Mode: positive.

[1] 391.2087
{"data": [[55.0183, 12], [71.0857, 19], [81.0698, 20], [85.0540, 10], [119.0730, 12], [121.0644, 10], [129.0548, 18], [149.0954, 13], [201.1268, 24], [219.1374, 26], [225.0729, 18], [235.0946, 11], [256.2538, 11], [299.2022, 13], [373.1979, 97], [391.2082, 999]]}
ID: C20H32NaO6+; most likely C20H32O6 as [M+Na]+. No structure assigned. Likely class: Fatty Acyls. (p = 0.96). RT = 320 s.
Peak assignments: 55.0183 = C3H3O+ | 71.0857 = C5H11+ | 81.0698 = C6H9+ | 121.0644 = C8H9O+ | 129.0548 = C6H9O3+ | 149.0954 = C10H13O+ | 201.1268 = C14H17O+ | 219.1374 = C14H19O2+ | 225.0729 = C9H14NaO5+ | 235.0946 = C11H16NaO4+ | 373.1979 = C20H30NaO5+ | 391.2082 = C20H32NaO6+ precursor

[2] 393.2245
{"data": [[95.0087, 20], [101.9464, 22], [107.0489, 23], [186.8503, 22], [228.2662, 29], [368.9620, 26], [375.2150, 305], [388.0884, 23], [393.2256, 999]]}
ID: C20H34NaO6+; most likely C20H34O6 as [M+Na]+. No structure assigned. (p = 0.93). RT = 233 s.
Chance of each structure for C20H34O6 [M+Na]+: 6-keto-PGF1a, CCCCCC(O)C=CC1C(O)CC(O)C1CC(=O)CCCCC(=O)O 0.29 | Kalmanol, CC1(O)CC2(O)CC(O)C3(O)C(CC(O)C3(C)C)C(C)(O)C3CCC1C32 0.07 | grayanotoxin III, CC1(O)CC23CC(O)C4(O)C(CC(O)C4(C)C)C(C)(O)C2CCC1C3O 0.05 | something else 0.59
Peak assignments: 107.0489 = C7H7O+ | 375.2150 = C20H32NaO5+ | 393.2256 = C20H34NaO6+ precursor

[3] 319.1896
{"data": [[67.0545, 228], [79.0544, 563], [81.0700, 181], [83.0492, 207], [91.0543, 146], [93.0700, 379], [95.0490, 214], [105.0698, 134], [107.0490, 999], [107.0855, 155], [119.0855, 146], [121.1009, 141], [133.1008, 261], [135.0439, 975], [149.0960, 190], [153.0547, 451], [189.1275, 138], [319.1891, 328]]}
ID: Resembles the [M+H]+ spectrum of Nandrolone (CC12CCC3C4CCC(=O)C=C4CCC3C1CCC2O, m/z 275.2006); the precursor differs by +CO2. That gives C19H26O4 ([M+H]+). The link is tentative. RT = 341 s.
Peak assignments: 67.0545 = C5H7+ | 79.0544 = C6H7+ | 81.0700 = C6H9+ | 83.0492 = C5H7O+ | 91.0543 = C7H7+ | 93.0700 = C7H9+ | 95.0490 = C6H7O+ | 105.0698 = C8H9+ | 107.0490 = C7H7O+ | 107.0855 = C8H11+ | 119.0855 = C9H11+ | 121.1009 = C9H13+ | 133.1008 = C10H13+ | 135.0439 = C8H7O2+ | 149.0960 = C10H13O+ | 153.0547 = C8H9O3+ | 319.1891 = C19H27O4+ precursor

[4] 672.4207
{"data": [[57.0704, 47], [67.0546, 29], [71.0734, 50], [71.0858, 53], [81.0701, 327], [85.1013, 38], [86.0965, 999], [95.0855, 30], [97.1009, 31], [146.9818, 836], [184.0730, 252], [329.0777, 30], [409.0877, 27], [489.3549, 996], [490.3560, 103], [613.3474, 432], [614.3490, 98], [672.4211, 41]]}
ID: Lipid PC 25:1;O (C33H64NO9P, [M+Na]+); chains and positions are not fixed. (p = 0.94). RT = 451 s.
Peak assignments: 57.0704 = C4H9+ | 71.0858 = C5H11+ | 81.0701 = C6H9+ | 86.0965 = C5H12N+ | 146.9818 = C2H5NaO4P+ | 489.3549 = C28H50NaO5+ | 613.3474 = C30H55NaO9P+ | 672.4211 = C33H64NNaO9P+ precursor

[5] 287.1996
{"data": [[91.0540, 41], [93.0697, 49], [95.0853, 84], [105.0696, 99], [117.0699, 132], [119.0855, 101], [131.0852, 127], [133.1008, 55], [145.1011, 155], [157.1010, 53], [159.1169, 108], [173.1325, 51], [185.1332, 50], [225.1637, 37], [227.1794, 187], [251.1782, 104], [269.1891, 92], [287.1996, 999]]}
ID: The ion is C19H27O2+. (p = 0.99). RT = 348 s.
Peak assignments: 91.0540 = C7H7+ | 93.0697 = C7H9+ | 95.0853 = C7H11+ | 105.0696 = C8H9+ | 117.0699 = C9H9+ | 119.0855 = C9H11+ | 131.0852 = C10H11+ | 133.1008 = C10H13+ | 145.1011 = C11H13+ | 157.1010 = C12H13+ | 159.1169 = C12H15+ | 173.1325 = C13H17+ | 185.1332 = C14H17+ | 225.1637 = C17H21+ | 227.1794 = C17H23+ | 269.1891 = C19H25O+ | 287.1996 = C19H27O2+ precursor

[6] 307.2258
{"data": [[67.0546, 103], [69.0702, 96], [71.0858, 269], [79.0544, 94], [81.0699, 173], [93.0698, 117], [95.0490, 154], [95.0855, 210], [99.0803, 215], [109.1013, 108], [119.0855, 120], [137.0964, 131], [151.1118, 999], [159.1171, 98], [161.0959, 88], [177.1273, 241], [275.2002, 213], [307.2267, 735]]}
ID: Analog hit: FA 18:3;O | [M+H]+ | delta +12.0000 | +C. Formula C19H30O3, [M+H]+. The scaffold is a hypothesis. RT = 407 s.
Peak assignments: 67.0546 = C5H7+ | 69.0702 = C5H9+ | 71.0858 = C5H11+ | 79.0544 = C6H7+ | 81.0699 = C6H9+ | 93.0698 = C7H9+ | 95.0490 = C6H7O+ | 95.0855 = C7H11+ | 99.0803 = C6H11O+ | 109.1013 = C8H13+ | 119.0855 = C9H11+ | 137.0964 = C9H13O+ | 151.1118 = C10H15O+ | 159.1171 = C12H15+ | 177.1273 = C12H17O+ | 307.2267 = C19H31O3+ precursor

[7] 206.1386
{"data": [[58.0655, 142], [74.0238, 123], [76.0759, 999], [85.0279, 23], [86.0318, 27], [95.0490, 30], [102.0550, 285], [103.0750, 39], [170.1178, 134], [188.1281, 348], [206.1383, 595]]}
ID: Neutral formula C9H19NO4 ([M+H]+); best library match Dexpanthenol, SMILES CC(C)(CO)C(O)C(=O)NCCCO. (Lipids and lipid-like molecules > Fatty Acyls). RT = 34 s.
Peak assignments: 58.0655 = C3H8N+ | 74.0238 = C2H4NO2+ | 76.0759 = C3H10NO+ | 95.0490 = C6H7O+ | 102.0550 = C4H8NO2+ (piece *C(=O)NCCCO) | 103.0750 = C5H11O2+ (piece *C(O)C(C)(C)CO) | 170.1178 = C9H16NO2+ | 188.1281 = C9H18NO3+ | 206.1383 = C9H20NO4+ precursor

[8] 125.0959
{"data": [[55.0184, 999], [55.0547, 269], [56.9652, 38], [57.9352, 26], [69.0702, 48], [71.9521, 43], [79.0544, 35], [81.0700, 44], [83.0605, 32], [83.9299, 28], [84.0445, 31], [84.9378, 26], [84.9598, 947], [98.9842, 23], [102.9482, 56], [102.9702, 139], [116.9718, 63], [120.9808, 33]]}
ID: The ion is C8H13O+. (p = 0.99). RT = 430 s.
Peak assignments: 55.0184 = C3H3O+ | 55.0547 = C4H7+ | 69.0702 = C5H9+ | 81.0700 = C6H9+

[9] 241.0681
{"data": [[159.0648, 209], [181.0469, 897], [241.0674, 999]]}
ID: triacetin, CC(=O)OCC(COC(C)=O)OC(C)=O or a close isomer (C9H14O6, [M+Na]+). (p = 0.96). RT = 100 s.
Chance of each structure for C9H14O6 [M+Na]+: triacetin, CC(=O)OCC(COC(C)=O)OC(C)=O 0.45 | something else 0.55
Peak assignments: 159.0648 = C7H11O4+ | 181.0469 = C7H10NaO4+ | 241.0674 = C9H14NaO6+ precursor

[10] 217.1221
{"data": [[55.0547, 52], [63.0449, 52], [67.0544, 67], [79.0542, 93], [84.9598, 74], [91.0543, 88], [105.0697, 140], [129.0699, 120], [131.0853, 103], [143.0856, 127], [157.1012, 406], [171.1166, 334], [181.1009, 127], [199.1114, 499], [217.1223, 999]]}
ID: The ion is C14H17O2+. (p = 1.00). RT = 287 s.
Peak assignments: 55.0547 = C4H7+ | 63.0449 = C2H7O2+ | 67.0544 = C5H7+ | 79.0542 = C6H7+ | 91.0543 = C7H7+ | 105.0697 = C8H9+ | 129.0699 = C10H9+ | 131.0853 = C10H11+ | 143.0856 = C11H11+ | 157.1012 = C12H13+ | 171.1166 = C13H15+ | 181.1009 = C14H13+ | 199.1114 = C14H15O+ | 217.1223 = C14H17O2+ precursor

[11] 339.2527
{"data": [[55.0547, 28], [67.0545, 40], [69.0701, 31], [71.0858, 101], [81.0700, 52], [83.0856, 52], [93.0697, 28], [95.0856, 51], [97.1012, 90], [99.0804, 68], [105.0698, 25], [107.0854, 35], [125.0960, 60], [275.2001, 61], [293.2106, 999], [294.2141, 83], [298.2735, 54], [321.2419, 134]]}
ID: The ion is C20H35O4+. Likely class: Fatty Acyls. (p = 1.00). RT = 438 s.
Peak assignments: 67.0545 = C5H7+ | 71.0858 = C5H11+ | 81.0700 = C6H9+ | 83.0856 = C6H11+ | 95.0856 = C7H11+ | 97.1012 = C7H13+ | 99.0804 = C6H11O+ | 125.0960 = C8H13O+ | 275.2001 = C18H27O2+ | 293.2106 = C18H29O3+ | 321.2419 = C20H33O3+

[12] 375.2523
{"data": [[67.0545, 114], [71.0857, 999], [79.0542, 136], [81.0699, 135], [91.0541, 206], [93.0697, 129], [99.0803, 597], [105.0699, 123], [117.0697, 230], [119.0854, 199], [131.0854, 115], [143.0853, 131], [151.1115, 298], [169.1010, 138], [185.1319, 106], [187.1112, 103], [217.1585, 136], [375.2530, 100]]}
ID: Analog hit: Prorenoate | CC12CCC(=O)C=C1C1CC1C1C2CCC2(C)C1CCC2(O)CCC(=O)O | [M+H]+ | delta +2.0157 | +H2. Likely C23H34O4, observed as [M+H]+. The formula is firmer than the structure. RT = 368 s.
Peak assignments: 67.0545 = C5H7+ | 71.0857 = C5H11+ | 79.0542 = C6H7+ | 81.0699 = C6H9+ | 91.0541 = C7H7+ | 93.0697 = C7H9+ | 99.0803 = C6H11O+ | 105.0699 = C8H9+ | 117.0697 = C9H9+ | 119.0854 = C9H11+ | 131.0854 = C10H11+ | 143.0853 = C11H11+ | 151.1115 = C10H15O+ | 185.1319 = C14H17+ | 375.2530 = C23H35O4+ precursor

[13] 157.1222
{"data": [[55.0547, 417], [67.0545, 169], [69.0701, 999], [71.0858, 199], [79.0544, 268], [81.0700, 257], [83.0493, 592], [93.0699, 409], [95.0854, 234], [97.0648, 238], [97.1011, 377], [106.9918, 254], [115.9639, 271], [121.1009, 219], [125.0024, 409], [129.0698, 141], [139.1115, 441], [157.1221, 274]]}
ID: C9H17O2+; most likely C9H16O2 as [M+H]+. No structure assigned. (p = 0.72). RT = 242 s.
Chance of each structure for C9H16O2 [M+H]+: Delta-nonalactone, CCCCC1CCCC(=O)O1 0.10 | something else 0.90
Peak assignments: 55.0547 = C4H7+ | 67.0545 = C5H7+ | 69.0701 = C5H9+ | 71.0858 = C5H11+ | 79.0544 = C6H7+ | 81.0700 = C6H9+ | 83.0493 = C5H7O+ | 93.0699 = C7H9+ | 95.0854 = C7H11+ | 97.0648 = C6H9O+ | 97.1011 = C7H13+ | 121.1009 = C9H13+ | 139.1115 = C9H15O+ | 157.1221 = C9H17O2+ precursor

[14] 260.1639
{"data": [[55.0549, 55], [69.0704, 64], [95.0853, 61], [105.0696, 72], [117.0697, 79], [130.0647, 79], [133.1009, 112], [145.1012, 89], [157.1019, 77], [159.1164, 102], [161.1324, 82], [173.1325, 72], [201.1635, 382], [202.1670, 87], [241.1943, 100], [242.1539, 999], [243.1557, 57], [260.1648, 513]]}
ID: C16H22NO2+; most likely C16H21NO2 as [M+H]+. No structure assigned. (p = 0.76). RT = 324 s.
Chance of each structure for C16H21NO2 [M+H]+: 8-(1H-indol-3-yl)octanoic acid, O=C(O)CCCCCCCc1c[nH]c2ccccc12 0.31 | 8-(1H-indol-2-yl)octanoic acid, O=C(O)CCCCCCCc1cc2ccccc2[nH]1 0.15 | 8-indol-1-yloctanoic acid, O=C(O)CCCCCCCn1ccc2ccccc21 0.06 | something else 0.48
Peak assignments: 55.0549 = C4H7+ | 69.0704 = C5H9+ | 95.0853 = C7H11+ | 105.0696 = C8H9+ | 117.0697 = C9H9+ | 130.0647 = C9H8N+ | 133.1009 = C10H13+ | 145.1012 = C11H13+ | 157.1019 = C12H13+ | 159.1164 = C12H15+ | 161.1324 = C12H17+ | 173.1325 = C13H17+ | 201.1635 = C15H21+ | 242.1539 = C16H20NO+ | 260.1648 = C16H22NO2+ precursor

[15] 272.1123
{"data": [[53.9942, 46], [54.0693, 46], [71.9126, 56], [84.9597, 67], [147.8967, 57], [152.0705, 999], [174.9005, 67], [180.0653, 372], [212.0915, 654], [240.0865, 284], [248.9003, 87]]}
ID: The ion is C12H18NO6+. Likely class: Carboxylic acids and derivatives. (p = 0.94). RT = 162 s.
Chance of each structure for C12H17NO6 [M+H]+: dimethyl 2-(2,5-dioxopyrrolidin-1-yl)hexanedioate, COC(=O)CCCC(C(=O)OC)N1C(=O)CCC1=O 0.16 | something else 0.84
Peak assignments: 152.0705 = C8H10NO2+ | 180.0653 = C9H10NO3+ | 212.0915 = C10H14NO4+ | 240.0865 = C11H14NO5+

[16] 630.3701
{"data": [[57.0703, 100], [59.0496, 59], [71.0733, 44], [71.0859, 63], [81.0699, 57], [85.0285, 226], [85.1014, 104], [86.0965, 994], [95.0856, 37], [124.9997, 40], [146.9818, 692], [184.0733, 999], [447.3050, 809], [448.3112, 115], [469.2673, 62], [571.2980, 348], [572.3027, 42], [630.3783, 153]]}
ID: The ion is C30H58NNaO9P+. Likely class: Glycerophospholipids. (p = 0.95). RT = 426 s.
Peak assignments: 57.0703 = C4H9+ | 59.0496 = C3H7O+ | 71.0859 = C5H11+ | 81.0699 = C6H9+ | 85.0285 = C4H5O2+ | 85.1014 = C6H13+ | 86.0965 = C5H12N+ | 146.9818 = C2H5NaO4P+ | 469.2673 = C23H43NaO6P+ | 571.2980 = C27H49NaO9P+ | 630.3783 = C30H58NNaO9P+ precursor

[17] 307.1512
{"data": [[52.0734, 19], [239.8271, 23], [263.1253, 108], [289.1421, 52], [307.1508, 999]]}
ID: The ion is C15H24NaO5+. (p = 0.98). RT = 154 s.
Peak assignments: 263.1253 = C13H20NaO4+ | 289.1421 = C15H22NaO4+ | 307.1508 = C15H24NaO5+ precursor

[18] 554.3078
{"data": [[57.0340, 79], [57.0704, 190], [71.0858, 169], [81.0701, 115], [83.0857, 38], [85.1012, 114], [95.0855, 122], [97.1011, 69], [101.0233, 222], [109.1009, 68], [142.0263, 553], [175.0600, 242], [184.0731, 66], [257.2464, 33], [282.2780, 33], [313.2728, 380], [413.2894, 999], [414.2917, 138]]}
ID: The ion is C25H49NO10P+. Likely class: Glycerophospholipids. (p = 1.00). RT = 382 s.
Peak assignments: 57.0340 = C3H5O+ | 57.0704 = C4H9+ | 71.0858 = C5H11+ | 81.0701 = C6H9+ | 85.1012 = C6H13+ | 95.0855 = C7H11+ | 97.1011 = C7H13+ | 101.0233 = C4H5O3+ | 109.1009 = C8H13+ | 142.0263 = C2H9NO4P+ | 175.0600 = C7H11O5+ | 184.0731 = C5H15NO4P+ | 313.2728 = C19H37O3+ | 413.2894 = C23H41O6+

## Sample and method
Sample origin: Mus musculus
MS platform: Q Exactive
Preparation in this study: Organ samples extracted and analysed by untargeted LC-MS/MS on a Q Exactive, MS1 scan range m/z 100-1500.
Material: heart
Sex: female
Title: ABX 3D Mouse Plates 22-28
Keywords: 3DMouse
